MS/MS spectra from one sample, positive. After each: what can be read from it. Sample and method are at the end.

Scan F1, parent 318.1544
- dominant: 156.102 [C8H14NO2+ (loss of C6H10O5)]
- intermediate: 138.091 [C8H12NO+ (loss of C6H12O6)], 126.091 [C7H12NO+ (loss of C7H12O6)], 121.065 [C8H9O+ (loss of C6H15NO6)], 110.060 [C6H8NO+], 85.029 [C4H5O2+]
- minor: 318.153 [C14H24NO7+ precursor], 301.119, 157.105, 155.034, 110.097, 97.029, 96.081, 96.045, 69.034 [C4H5O+]
Interpretation: C14H24NO7+; most likely C14H23NO7 as [M+H]+. No structure assigned. CE 27.5.

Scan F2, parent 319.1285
- dominant: 319.128 [C16H19N2O5+ precursor], 301.118 [C16H17N2O4+ (loss of H2O)]
- intermediate: 302.122, 283.108 [C16H15N2O3+ (loss of 2 H2O)], 273.123 [C15H17N2O3+ (loss of CH2O2)], 272.115 [C15H16N2O3+•], 270.100 [C15H14N2O3+•], 255.113 [C15H15N2O2+ (loss of CH2O2 + H2O)], 228.102 [C14H14NO2+ (loss of C2H5NO3)], 227.118 [C14H15N2O+ (loss of C2H4O4)], 226.110
- minor: 271.107, 213.102, 212.094, 184.099, 157.087, 155.034, 85.030
Interpretation: C16H19N2O5+; most likely C16H18N2O5 as [M+H]+. No structure assigned. CE 27.5.

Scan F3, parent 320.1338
- dominant: 237.028, 163.039 [C9H7O3+ (loss of C4H15NO5)], 158.081 [C7H12NO3+ (loss of C6H10O5)], 141.055 [C7H9O3+ (loss of C6H13NO5)], 123.044 [C7H7O2+ (loss of C6H15NO6)], 109.029 [C6H5O2+], 97.029 [C5H5O2+], 85.029 [C4H5O2+], 69.071 [C5H9+]
- intermediate: 221.030 [C7H9O8+ (loss of C6H13N)], 145.050 [C6H9O4+ (loss of C7H13NO4)], 140.071, 135.044 [C8H7O2+ (loss of C5H15NO6)], 127.039 [C6H7O3+ (loss of C7H15NO5)], 116.986, 98.976, 69.034 [C4H5O+], 56.966
Interpretation: Composition C13H22NO8+; not identified further. CE 27.5.

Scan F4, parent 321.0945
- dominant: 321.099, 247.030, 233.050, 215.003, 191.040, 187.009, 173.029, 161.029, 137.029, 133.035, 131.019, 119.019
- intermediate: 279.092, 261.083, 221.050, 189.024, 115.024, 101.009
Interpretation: No confident match or formula. CE 27.5.

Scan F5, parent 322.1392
- dominant: 322.139 [C15H20N3O5+ precursor], 256.108 [C14H14N3O2+ (loss of CH6O3)], 190.097 [C10H12N3O+ (loss of C5H8O4)]
- intermediate: 304.129 [C15H18N3O4+ (loss of H2O)], 286.118 [C15H16N3O3+ (loss of 2 H2O)], 274.118 [C14H16N3O3+ (loss of CH4O2)], 263.102 [C13H15N2O4+ (loss of C2H5NO)], 228.113 [C13H14N3O+ (loss of C2H6O4)], 175.087 [C10H11N2O+ (loss of C5H9NO4)], 172.087 [C10H10N3+ (loss of C5H10O5)], 147.044 [C9H7O2+ (loss of C6H13N3O3)], 139.039 [C7H7O3+ (loss of C8H13N3O2)]
- minor: 232.108 [C12H14N3O2+ (loss of C3H6O3)], 217.097 [C12H13N2O2+ (loss of C3H7NO3)], 202.098 [C11H12N3O+ (loss of C4H8O4)], 163.038 [C9H7O3+ (loss of C6H13N3O2)], 155.034 [C7H7O4+ (loss of C8H13N3O)], 74.061 [C3H8NO+]
Interpretation: C15H20N3O5+; most likely C15H19N3O5 as [M+H]+. No structure assigned. CE 27.5.

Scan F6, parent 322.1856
- dominant: 125.096 [C8H13O+ (loss of C6H15NO6)], 107.086 [C8H11+]
- intermediate: 160.076, 85.029 [C4H5O2+]
- minor: 305.029, 276.058, 154.021, 153.018, 139.039, 126.099, 91.055 [C7H7+], 83.050, 81.070 [C6H9+], 79.055 [C6H7+], 74.061, 69.034 [C4H5O+]
Interpretation: Level 3: related to the [M+NH4]+ ion of 2-(hydroxymethyl)-6-(6-hydroxy-6-methyl-3-propan-2-ylcyclohex-3-en-1-yl)oxyoxane-3,4,5-triol, CC(C)C1=CCC(C)(O)C(OC2OC(CO)C(O)C(O)C2O)C1, with -C2H4 (-28.0313 Da). Ion C14H28NO7+, neutral C14H24O7. The formula is firmer than the structure. CE 27.5.

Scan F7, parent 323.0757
- dominant: 155.034 [C7H7O4+ (loss of C8H8O4)], 152.047 [C8H8O3+•], 147.044 [C9H7O2+ (loss of C6H8O6)], 139.039 [C7H7O3+ (loss of C8H8O5)], 124.052 [C7H8O2+•], 123.044 [C7H7O2+]
- intermediate: 179.034 [C9H7O4+ (loss of C6H8O4)], 177.055 [C10H9O3+ (loss of C5H6O5)], 165.055 [C9H9O3+ (loss of C6H6O5)], 163.039 [C9H7O3+ (loss of C6H8O5)], 153.018 [C7H5O4+ (loss of C8H10O4)], 151.039 [C8H7O3+ (loss of C7H8O5)], 137.023 [C7H5O3+ (loss of C8H10O5)], 119.049 [C8H7O+], 95.050 [C6H7O+], 91.055 [C7H7+], 68.998 [C3HO2+]
- minor: 111.044 [C6H7O2+]
Interpretation: C15H15O8+; most likely C15H14O8 as [M+H]+. No structure assigned. Likely class: Flavonoids. CE 27.5.

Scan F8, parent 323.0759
- dominant: 155.034 [C7H7O4+ (loss of C8H8O4)], 152.047, 147.044 [C9H7O2+ (loss of C6H8O6)], 139.039 [C7H7O3+ (loss of C8H8O5)], 124.052, 123.044 [C7H7O2+]
- intermediate: 165.055 [C9H9O3+ (loss of C6H6O5)], 163.039 [C9H7O3+ (loss of C6H8O5)], 153.018 [C7H5O4+ (loss of C8H10O4)], 151.039 [C8H7O3+ (loss of C7H8O5)], 137.023 [C7H5O3+ (loss of C8H10O5)], 135.044 [C8H7O2+ (loss of C7H8O6)], 119.049 [C8H7O+], 111.044 [C6H7O2+], 95.050 [C6H7O+], 68.998 [C3HO2+]
- minor: 109.029 [C6H5O2+], 83.013 [C4H3O2+]
Interpretation: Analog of epicatechin (Oc1cc(O)c2c(c1)OC(c1ccc(O)c(O)c1)C(O)C2); mass difference +31.9898, +O2. So [M+H]+ of C15H14O8. The scaffold is a hypothesis. CE 27.5.

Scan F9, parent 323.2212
- dominant: 305.211 [C19H29O3+ (loss of H2O)], 287.200 [C19H27O2+ (loss of 2 H2O)], 273.185
- intermediate: 323.222 [C19H31O4+ precursor], 161.096 [C11H13O+ (loss of C8H18O3)], 145.101 [C11H13+ (loss of C8H18O4)], 131.086 [C10H11+ (loss of C9H20O4)], 119.086 [C9H11+], 107.086 [C8H11+], 105.070 [C8H9+], 95.086 [C7H11+], 93.070 [C7H9+], 91.055 [C7H7+], 81.071 [C6H9+], 79.055 [C6H7+], 69.071 [C5H9+], 67.055 [C5H7+], 55.055 [C4H7+]
Interpretation: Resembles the [M+H-2H2O]+ spectrum of FA 18:2;O3 (m/z 293.2111); the precursor differs by +CH2O. Ion formula C19H31O4+. The link is tentative. CE 27.5.

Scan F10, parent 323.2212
- dominant: 305.211 [C19H29O3+ (loss of H2O)], 291.195 [C18H27O3+ (loss of CH4O)]
- intermediate: 273.185 [C18H25O2+ (loss of CH6O2)], 223.133 [C13H19O3+ (loss of C6H12O)], 203.127 [C10H19O4+ (loss of C9H12)], 125.096 [C8H13O+ (loss of C11H18O3)], 119.086 [C9H11+], 107.086 [C8H11+], 105.070 [C8H9+], 97.102 [C7H13+], 93.070 [C7H9+], 91.055 [C7H7+], 83.086 [C6H11+], 81.070 [C6H9+], 79.055 [C6H7+], 69.071 [C5H9+], 67.055 [C5H7+], 55.055 [C4H7+]
Interpretation: Composition C19H31O4+; not identified further. CE 27.5.

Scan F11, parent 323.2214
- dominant: 291.195 [C18H27O3+ (loss of CH4O)], 273.185 [C18H25O2+ (loss of CH6O2)], 135.080 [C9H11O+ (loss of C10H20O3)], 113.060 [C6H9O2+], 109.065 [C7H9O+], 95.050 [C6H7O+], 85.065 [C5H9O+], 81.071 [C6H9+], 67.055 [C5H7+], 57.034 [C3H5O+]
- intermediate: 145.101 [C11H13+ (loss of C8H18O4)], 119.086 [C9H11+], 111.044 [C6H7O2+], 107.086 [C8H11+], 105.070 [C8H9+], 93.070 [C7H9+], 91.055 [C7H7+], 79.055 [C6H7+]
Interpretation: Composition C19H31O4+; not identified further. CE 27.5.

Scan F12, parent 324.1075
- dominant: 204.066 [C11H10NO3+ (loss of C4H8O4)], 177.055 [C10H9O3+ (loss of C5H9NO4)], 162.055 [C9H8NO2+ (loss of C6H10O5)], 118.065 [C8H8N+], 85.029 [C4H5O2+]
- intermediate: 191.081, 186.055 [C11H8NO2+ (loss of C4H10O5)], 160.076 [C10H10NO+ (loss of C5H8O6)], 145.028 [C9H5O2+ (loss of C6H13NO5)], 144.044 [C9H6NO+ (loss of C6H12O6)], 132.081 [C9H10N+ (loss of C6H8O7)], 130.065 [C9H8N+ (loss of C6H10O7)], 127.112, 127.039 [C6H7O3+ (loss of C9H11NO4)], 103.039 [C4H7O3+], 97.029 [C5H5O2+], 91.055 [C7H7+], 69.034 [C4H5O+]
Interpretation: Composition C15H18NO7+; not identified further. CE 27.5.

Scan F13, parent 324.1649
- dominant: 163.039 [C9H7O3+ (loss of C4H19NO5)], 145.086 [C7H13O3+ (loss of C6H13NO5)], 145.049 [C6H9O4+ (loss of C7H17NO4)], 127.039 [C6H7O3+ (loss of C7H19NO5)], 97.029 [C5H5O2+], 85.065 [C5H9O+], 85.029 [C4H5O2+]
- intermediate: 188.070, 177.055 [C10H9O3+ (loss of C3H17NO5)], 163.060 [C6H11O5+ (loss of C7H15NO3)], 162.055 [C9H8NO2+ (loss of C4H18O6)], 145.029 [C9H5O2+ (loss of C4H21NO6)], 127.076 [C7H11O2+ (loss of C6H15NO6)], 109.029 [C6H5O2+], 91.040 [C3H7O3+], 81.034 [C5H5O+], 69.034 [C4H5O+], 61.029 [C2H5O2+]
Interpretation: C13H26NO8+; most likely C13H22O8 as [M+NH4]+. No structure assigned. CE 27.5.

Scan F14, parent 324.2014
- dominant: 145.122 [C8H17O2+ (loss of C6H13NO5)], 127.112 [C8H15O+ (loss of C6H15NO6)], 99.081 [C6H11O+], 71.086 [C5H11+]
- intermediate: 85.029 [C4H5O2+]
- minor: 151.112 [C10H15O+ (loss of C4H15NO6)], 137.060, 109.101, 86.097, 81.070, 69.980, 69.034, 67.055
Interpretation: C14H30NO7+; most likely C14H26O7 as [M+NH4]+. No structure assigned. Likely class: Fatty Acyls. CE 27.5.
Candidates for C14H26O7 [M+NH4]+, with the chance of each: 1-(beta-d-glucopyranosyloxy)-3-octanone, CCCCCC(=O)CCOC1OC(CO)C(O)C(O)C1O, p=48%; not listed, p=52%

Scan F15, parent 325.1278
- dominant: 307.117 [C16H19O6+ (loss of H2O)], 259.096 [C15H15O4+ (loss of CH6O3)], 233.081 [C13H13O4+ (loss of C3H8O3)], 229.086 [C14H13O3+ (loss of C2H8O4)], 217.086 [C13H13O3+ (loss of C3H8O4)], 199.076 [C13H11O2+ (loss of C3H10O5)], 191.070 [C11H11O3+ (loss of C5H10O4)], 189.091 [C12H13O2+ (loss of C4H8O5)], 179.070 [C10H11O3+ (loss of C6H10O4)], 177.055 [C10H9O3+ (loss of C6H12O4)], 175.075 [C11H11O2+ (loss of C5H10O5)], 163.075 [C10H11O2+ (loss of C6H10O5)], 151.075 [C9H11O2+ (loss of C7H10O5)], 147.044 [C9H7O2+ (loss of C7H14O5)], 137.060 [C8H9O2+ (loss of C8H12O5)], 131.049 [C9H7O+ (loss of C7H14O6)], 123.044 [C7H7O2+], 85.029 [C4H5O2+]
Interpretation: Composition C16H21O7+; not identified further. CE 27.5.

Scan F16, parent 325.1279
- dominant: 307.118 [C16H19O6+ (loss of H2O)], 259.097 [C15H15O4+ (loss of CH6O3)], 233.081 [C13H13O4+ (loss of C3H8O3)], 229.086 [C14H13O3+ (loss of C2H8O4)], 217.086 [C13H13O3+ (loss of C3H8O4)], 203.071 [C12H11O3+ (loss of C4H10O4)], 199.076 [C13H11O2+ (loss of C3H10O5)], 191.070 [C11H11O3+ (loss of C5H10O4)], 179.070 [C10H11O3+ (loss of C6H10O4)], 177.055 [C10H9O3+ (loss of C6H12O4)], 175.076 [C11H11O2+ (loss of C5H10O5)], 163.075 [C10H11O2+ (loss of C6H10O5)], 151.076 [C9H11O2+ (loss of C7H10O5)], 147.044 [C9H7O2+ (loss of C7H14O5)], 137.060 [C8H9O2+ (loss of C8H12O5)], 131.049 [C9H7O+ (loss of C7H14O6)], 85.029 [C4H5O2+], 69.034 [C4H5O+]
Interpretation: Composition C16H21O7+; not identified further. CE 27.5.

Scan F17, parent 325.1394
- dominant: 325.139 [C15H21N2O6+ precursor], 163.087 [C9H11N2O+ (loss of C6H10O5)], 145.076 [C9H9N2+ (loss of C6H12O6)]
- minor: 163.039, 146.084, 133.076, 118.065, 85.029
Interpretation: C15H21N2O6+; most likely C15H20N2O6 as [M+H]+. No structure assigned. Likely class: Organooxygen compounds. CE 27.5.
Candidates for C15H20N2O6 [M+H]+, with the chance of each: Cc1ccc2nc(COC3OC(CO)C(O)C(O)C3O)[nH]c2c1 (in silico), p=14%; not listed, p=86%

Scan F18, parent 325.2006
- dominant: 325.200 [C18H29O5+ precursor], 307.190 [C18H27O4+ (loss of H2O)], 289.180 [C18H25O3+ (loss of 2 H2O)], 275.200, 271.169 [C18H23O2+ (loss of 3 H2O)], 159.080, 135.081 [C9H11O+ (loss of C9H18O4)], 107.086 [C8H11+], 97.102 [C7H13+], 97.065 [C6H9O+], 93.070 [C7H9+], 91.055 [C7H7+], 83.086 [C6H11+], 81.071 [C6H9+], 79.055 [C6H7+], 69.071 [C5H9+], 67.055 [C5H7+], 55.055 [C4H7+]
Interpretation: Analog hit: FA 18:2;O3 | [M+H-2H2O]+ | delta +31.9898 | +O2. Ion formula C18H29O5+. The formula is firmer than the structure. CE 27.5.

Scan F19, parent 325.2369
- dominant: 307.226 [C19H31O3+ (loss of H2O)], 307.189, 289.179, 275.200 [C18H27O2+ (loss of CH6O2)], 159.080 [C11H11O+ (loss of C8H22O3)], 133.101 [C10H13+ (loss of C9H20O4)], 119.086 [C9H11+], 107.086 [C8H11+], 105.070 [C8H9+], 97.065 [C6H9O+], 95.086 [C7H11+], 93.070 [C7H9+], 91.055 [C7H7+], 81.071 [C6H9+], 79.055 [C6H7+], 69.071 [C5H9+], 67.055 [C5H7+], 55.055 [C4H7+]
Interpretation: Composition C19H33O4+; not identified further. CE 27.5.

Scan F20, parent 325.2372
- dominant: 307.226 [C19H31O3+ (loss of H2O)], 275.201 [C18H27O2+ (loss of CH6O2)], 147.117 [C11H15+ (loss of C8H18O4)], 133.101 [C10H13+ (loss of C9H20O4)], 121.101 [C9H13+], 119.086 [C9H11+], 109.101 [C8H13+], 109.065 [C7H9O+], 107.086 [C8H11+], 105.070 [C8H9+], 95.086 [C7H11+], 93.070 [C7H9+], 91.055 [C7H7+], 81.071 [C6H9+], 79.055 [C6H7+], 71.050 [C4H7O+], 69.071 [C5H9+], 67.055 [C5H7+]
Interpretation: Composition C19H33O4+; not identified further. CE 27.5.

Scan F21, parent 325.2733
- dominant: 307.263 [C20H35O2+ (loss of H2O)], 139.112 [C9H15O+ (loss of C11H22O2)], 111.117 [C8H15+], 95.086 [C7H11+], 81.070 [C6H9+], 69.071 [C5H9+]
- intermediate: 325.273 [C20H37O3+ precursor], 289.252 [C20H33O+ (loss of 2 H2O)], 135.117 [C10H15+ (loss of C10H22O3)], 123.117 [C9H15+], 121.101 [C9H13+], 109.101 [C8H13+], 107.086 [C8H11+], 99.081 [C6H11O+], 93.070 [C7H9+], 83.086 [C6H11+], 67.055 [C5H7+], 55.055 [C4H7+]
Interpretation: Composition C20H37O3+; not identified further. CE 27.5.

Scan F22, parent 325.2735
- dominant: 307.263 [C20H35O2+ (loss of H2O)], 165.127 [C11H17O+ (loss of C9H20O2)], 139.112 [C9H15O+ (loss of C11H22O2)], 123.117 [C9H15+], 121.101 [C9H13+], 119.086 [C9H11+], 109.102 [C8H13+], 107.086 [C8H11+], 105.070 [C8H9+], 95.086 [C7H11+], 93.070 [C7H9+], 81.071 [C6H9+], 69.071 [C5H9+], 67.055 [C5H7+], 55.055 [C4H7+]
- intermediate: 111.117 [C8H15+], 109.065 [C7H9O+], 79.055 [C6H7+]
Interpretation: Composition C20H37O3+; not identified further. CE 27.5.

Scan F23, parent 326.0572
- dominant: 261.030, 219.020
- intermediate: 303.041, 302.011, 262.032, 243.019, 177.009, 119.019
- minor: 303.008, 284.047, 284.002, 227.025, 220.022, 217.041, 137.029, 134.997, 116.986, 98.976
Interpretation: Unassigned. CE 27.5.

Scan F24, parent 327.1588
- dominant: 163.075 [C10H11O2+ (loss of C10H12O2)], 137.060 [C8H9O2+ (loss of C12H14O2)], 133.065 [C9H9O+ (loss of C11H14O3)], 131.049 [C9H7O+ (loss of C11H16O3)], 98.985
- intermediate: 327.158 [C20H23O4+ precursor], 295.132 [C19H19O3+ (loss of CH4O)], 174.992, 151.075 [C9H11O2+ (loss of C11H12O2)], 145.065 [C10H9O+ (loss of C10H14O3)], 135.080 [C9H11O+ (loss of C11H12O3)], 122.036, 121.065 [C8H9O+], 105.070 [C8H9+], 103.055 [C8H7+]
- minor: 263.107 [C18H15O2+ (loss of C2H8O2)], 175.039 [C10H7O3+ (loss of C10H16O)], 91.055
Interpretation: Composition C20H23O4+; not identified further. CE 27.5.
Candidates, with the chance of each: Secoisolariciresinol, COc1cc(CC(CO)C(CO)Cc2ccc(O)c(OC)c2)ccc1O as [M+H-2H2O]+, p=30%; COc1ccc2c(c1)CC(C1COc3ccc(OC)cc3C1)CO2 as [M+H]+, p=3%; not listed, p=67%

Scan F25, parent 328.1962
- dominant: 149.117 [C7H17O3+ (loss of C6H13NO5)], 98.985, 73.065 [C4H9O+], 59.050 [C3H7O+]
- intermediate: 174.992, 131.107 [C7H15O2+ (loss of C6H15NO6)], 117.091 [C6H13O2+], 85.029 [C4H5O2+]
- minor: 176.990, 123.044, 116.995, 97.029, 69.948, 69.034, 57.034
Interpretation: C13H30NO8+; most likely C13H26O8 as [M+NH4]+. No structure assigned. CE 27.5.

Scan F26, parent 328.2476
- dominant: 275.200 [C18H27O2+ (loss of 2 H2O + NH3)], 189.112 [C9H17O4+ (loss of C9H17N)], 125.096 [C8H13O+], 107.086 [C8H11+], 98.984, 97.102 [C7H13+], 83.086 [C6H11+], 79.055 [C6H7+], 69.071 [C5H9+], 55.055 [C4H7+]
- intermediate: 293.210 [C18H29O3+ (loss of H2O + NH3)], 257.190 [C18H25O+ (loss of H9NO3)], 133.101 [C10H13+ (loss of C8H21NO4)], 105.070 [C8H9+], 93.070 [C7H9+], 91.055 [C7H7+], 81.070 [C6H9+], 67.055 [C5H7+]
Interpretation: C18H34NO4+; most likely C18H30O4 as [M+NH4]+. No structure assigned. CE 27.5.

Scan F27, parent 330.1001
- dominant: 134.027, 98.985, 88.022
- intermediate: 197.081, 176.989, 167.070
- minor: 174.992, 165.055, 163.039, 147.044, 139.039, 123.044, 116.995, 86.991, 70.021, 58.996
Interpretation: No confident match or formula. CE 27.5.

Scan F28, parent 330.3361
- dominant: 330.336 [C20H44NO2+ precursor]
- intermediate: 312.326 [C20H42NO+ (loss of H2O)], 106.087, 88.076, 70.066, 57.071 [C4H9+]
- minor: 286.310 [C18H40NO+ (loss of C2H4O)], 268.300 [C18H38N+ (loss of C2H6O2)], 102.092, 98.985, 85.102 [C6H13+], 71.086 [C5H11+], 70.000, 69.996
Interpretation: Composition C20H44NO2+; not identified further. CE 27.5.

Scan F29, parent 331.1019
- dominant: 169.049 [C8H9O4+ (loss of C6H10O5)]
- intermediate: 151.039 [C8H7O3+ (loss of C6H12O6)], 123.044 [C7H7O2+], 98.985
- minor: 285.040, 169.015, 127.039 [C6H7O3+], 123.008, 85.029
Interpretation: Putatively Phloracetophenone 4'-O-glucoside (C14H18O9, [M+H]+): CC(=O)c1c(O)cc(OC2OC(CO)C(O)C(O)C2O)cc1O Stereochemistry is not determined. Class: Organic oxygen compounds / Organooxygen compounds. CE 27.5.
